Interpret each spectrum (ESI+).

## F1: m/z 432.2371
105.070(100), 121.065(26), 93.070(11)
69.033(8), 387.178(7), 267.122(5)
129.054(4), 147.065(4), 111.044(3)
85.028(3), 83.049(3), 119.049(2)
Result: Fragment formulas: 121.065 C8H9O+, 105.070 C8H9+, 93.070 C7H9+. Ion formula probably C24H34NO6+. It comes off at 6.0 min.

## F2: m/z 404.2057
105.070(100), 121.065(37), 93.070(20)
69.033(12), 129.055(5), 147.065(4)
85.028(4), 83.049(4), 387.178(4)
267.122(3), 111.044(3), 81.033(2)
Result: Main product ions: 121.065 C8H9O+, 105.070 C8H9+. Likely formula C22H26O6 ([M+NH4]+, ion C22H30NO6+). It comes off at 6.0 min.
Candidates for C22H26O6 [M+NH4]+, with the chance of each: Cc1ccc(C2OC3COC(c4ccc(C)cc4)OC3C(C(O)CO)O2)cc1: 0.47; Cc1ccc(C2OCC(C(O)C(O)C3COC(c4ccc(C)cc4)O3)O2)cc1: 0.09; Cc1ccccc1C1OC2COC(c3ccccc3C)OC2C(C(O)CO)O1: 0.04; Cc1ccc(C2OCC(C3OC(c4ccc(C)cc4)OC3C(O)CO)O2)cc1: 0.03; not listed: 0.37

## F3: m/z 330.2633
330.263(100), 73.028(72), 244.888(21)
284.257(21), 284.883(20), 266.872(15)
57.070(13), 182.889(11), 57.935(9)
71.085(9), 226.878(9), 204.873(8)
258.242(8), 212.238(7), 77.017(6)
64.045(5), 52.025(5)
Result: Fragments: 284.257 C17H34NO2+, 73.028 C3H5O2+, 57.070 C4H9+. Ion formula C18H36NO4+; adduct and structure open. It comes off at 6.1 min.

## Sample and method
Instrument: Q Exactive
Run type: blank
Title: BAAT knockout mouse metabolome
Keywords: Mouse, bile acid, BAAT
Repository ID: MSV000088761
